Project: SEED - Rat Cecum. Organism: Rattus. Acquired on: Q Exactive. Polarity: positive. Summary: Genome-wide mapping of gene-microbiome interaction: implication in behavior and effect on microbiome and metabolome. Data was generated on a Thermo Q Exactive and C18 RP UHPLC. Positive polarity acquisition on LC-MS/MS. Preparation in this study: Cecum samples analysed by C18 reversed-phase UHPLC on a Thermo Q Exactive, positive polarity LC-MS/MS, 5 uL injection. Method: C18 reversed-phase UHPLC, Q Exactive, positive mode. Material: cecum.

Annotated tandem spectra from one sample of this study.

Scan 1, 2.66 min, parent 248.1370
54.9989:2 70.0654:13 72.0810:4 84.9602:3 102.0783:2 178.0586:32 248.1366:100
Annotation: Likely formula C11H19N3O2 ([M+Na]+, ion C11H19N3NaO2+). This ion alone may not settle the call. Confidence 0.91.
Peak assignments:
  m/z 70.0654 C4H8N+
  m/z 72.0810 C4H10N+
  m/z 178.0586 C6H9N3NaO2+ (C5H10 lost)
  m/z 248.1366 C11H19N3NaO2+ precursor

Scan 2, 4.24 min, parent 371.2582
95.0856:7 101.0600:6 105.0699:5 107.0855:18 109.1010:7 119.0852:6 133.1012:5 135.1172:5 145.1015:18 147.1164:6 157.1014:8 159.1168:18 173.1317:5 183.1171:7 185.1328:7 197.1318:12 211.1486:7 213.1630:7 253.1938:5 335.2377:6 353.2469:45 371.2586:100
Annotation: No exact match. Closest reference: cholic acid, CC(CCC(=O)O)C1CCC2C3C(O)CC4CC(O)CCC4(C)C3CC(O)C12C ([M+H-2H2O]+ 373.2737), shifted by -2.0157 (-H2). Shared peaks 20, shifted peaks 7. Ion formula C24H35O3+. The link is tentative.
Peak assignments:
  m/z 95.0856 C7H11+
  m/z 101.0600 C5H9O2+
  m/z 105.0699 C8H9+
  m/z 107.0855 C8H11+
  m/z 109.1010 C8H13+
  m/z 119.0852 C9H11+
  m/z 133.1012 C10H13+
  m/z 135.1172 C10H15+
  m/z 145.1015 C11H13+
  m/z 147.1164 C11H15+
  m/z 157.1014 C12H13+
  m/z 159.1168 C12H15+
  m/z 173.1317 C13H17+
  m/z 183.1171 C14H15+
  m/z 185.1328 C14H17+
  m/z 197.1318 C15H17+
  m/z 211.1486 C16H19+
  m/z 213.1630 C16H21+
  m/z 253.1938 C19H25+
  m/z 335.2377 C24H31O+ (2 H2O lost)
  m/z 353.2469 C24H33O2+ (H2O lost)
  m/z 371.2586 C24H35O3+ precursor

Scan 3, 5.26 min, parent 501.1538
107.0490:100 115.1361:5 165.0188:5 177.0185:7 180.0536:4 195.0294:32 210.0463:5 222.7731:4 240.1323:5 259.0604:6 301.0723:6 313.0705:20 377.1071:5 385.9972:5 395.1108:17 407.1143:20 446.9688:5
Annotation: Likely formula C29H24O8 ([M+H]+, ion C29H25O8+). Likely class: Diarylheptanoids. Confidence 0.93.
Peak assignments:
  m/z 107.0490 C7H7O+
  m/z 165.0188 C8H5O4+
  m/z 177.0185 C9H5O4+
  m/z 195.0294 C9H7O5+
  m/z 259.0604 C14H11O5+
  m/z 313.0705 C17H13O6+
  m/z 395.1108 C22H19O7+
  m/z 407.1143 C23H19O7+ (C6H6O lost)
Structure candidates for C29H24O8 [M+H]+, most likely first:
  0.13 gericudranin D, O=C1c2c(O)c(Cc3ccc(O)cc3)c(O)c(Cc3ccc(O)cc3)c2OC(c2ccc(O)cc2)C1O
  0.87 none of these

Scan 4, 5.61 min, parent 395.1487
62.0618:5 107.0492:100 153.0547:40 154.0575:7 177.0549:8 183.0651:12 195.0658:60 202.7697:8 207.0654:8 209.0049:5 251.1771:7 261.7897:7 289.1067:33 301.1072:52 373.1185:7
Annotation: Composition C23H23O6+; not identified further. Likely class: Diarylheptanoids. Confidence 1.00.
Peak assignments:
  m/z 107.0492 C7H7O+
  m/z 153.0547 C8H9O3+
  m/z 177.0549 C10H9O3+
  m/z 183.0651 C9H11O4+
  m/z 195.0658 C10H11O4+
  m/z 207.0654 C11H11O4+
  m/z 289.1067 C16H17O5+
  m/z 301.1072 C17H17O5+ (C6H6O lost)

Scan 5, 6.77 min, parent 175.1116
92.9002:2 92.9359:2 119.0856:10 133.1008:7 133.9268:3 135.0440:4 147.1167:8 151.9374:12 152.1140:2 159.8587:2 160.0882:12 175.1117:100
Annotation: Composition C12H15O+; not identified further. Confidence 0.99.
Peak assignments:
  m/z 119.0856 C9H11+ (C3H4O lost)
  m/z 133.1008 C10H13+ (C2H2O lost)
  m/z 147.1167 C11H15+ (CO lost)
  m/z 160.0882 C11H12O+•
  m/z 175.1117 C12H15O+ precursor
